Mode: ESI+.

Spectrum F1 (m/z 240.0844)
86.0602(2.2)
87.0442(62.1) C4H7O2+
100.1127(1.1)
158.0815(28.2) C7H12NO3+ (loss of C2H3NaO2)
172.0969(100.0) C8H14NO3+ (loss of CHNaO2)
180.0631(3.6)
240.0847(17.0) C9H15NNaO5+ (precursor)
What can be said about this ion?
C9H15NNaO5+; most likely C9H15NO5 as [M+Na]+. No structure assigned. This ion alone may not settle the call. Elutes at 4.4 min.

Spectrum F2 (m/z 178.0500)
88.0216(4.1)
91.0540(8.6) C7H7+ (loss of C2HNO3)
95.0491(8.5) C6H7O+ (loss of C3HNO2)
119.0492(20.9) C8H7O+ (loss of CHNO2)
122.0602(9.1) C7H8NO+ (loss of C2O2)
135.0316(8.4)
150.0551(100.0) C8H8NO2+ (loss of CO)
178.0498(32.9) C9H8NO3+ (precursor)
What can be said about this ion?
C9H8NO3+; most likely C9H7NO3 as [M+H]+. No structure assigned. Elutes at 4.5 min.
Chance of each structure for C9H7NO3 [M+H]+: 5-Methoxyisatin, COc1ccc2c(c1)C(=O)C(=O)N2 (18%) | none of these (82%)

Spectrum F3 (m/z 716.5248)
81.0700(18.4) C6H9+
83.0858(11.7) C6H11+
93.0700(3.6)
95.0853(19.8) C7H11+
97.1012(3.1)
109.1008(6.6) C8H13+
175.1479(3.6)
306.2779(4.2)
396.8096(3.0)
575.5045(100.0) C37H67O4+
What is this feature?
PE 34:2, C39H74NO8P, [M+H]+; phosphatidylethanolamine by its class-specific fragments. Elutes at 4.4 min.

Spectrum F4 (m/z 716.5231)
81.0701(19.6) C6H9+
83.0857(6.4) C6H11+
85.1013(5.7) C6H13+
95.0855(30.7) C7H11+
109.1013(12.9) C8H13+
123.1169(5.7) C9H15+
133.1013(3.7)
147.0441(16.8) C9H7O2+
353.1399(7.0)
575.5035(100.0) C37H67O4+
Annotation?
Fragments are those of a phosphatidylethanolamine. Mass fits PE 34:2, C39H74NO8P, as [M+H]+. Elutes at 4.5 min.

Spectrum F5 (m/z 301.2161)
81.0700(19.1) C6H9+
95.0855(25.8) C7H11+
113.0597(19.9) C6H9O2+
135.1166(19.3) C10H15+
191.1063(46.0) C12H15O2+
205.1223(29.9) C13H17O2+ (loss of C7H12)
243.1739(19.2) C17H23O+ (loss of C3H6O)
255.2104(37.4) C19H27+ (loss of CH2O2)
283.2050(32.0) C20H27O+ (loss of H2O)
301.2156(100.0) C20H29O2+ (precursor)
Best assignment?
Ion formula C20H29O2+; adduct and structure open. Elutes at 4.5 min.

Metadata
Organism or sample type: Zea mays
MS platform: Q-Exactive
Preparation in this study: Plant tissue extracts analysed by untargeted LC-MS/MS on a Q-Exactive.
Time: time point T3
Treatment: uninoculated control
Material: root
Title: Corn Time Laps II
Accession: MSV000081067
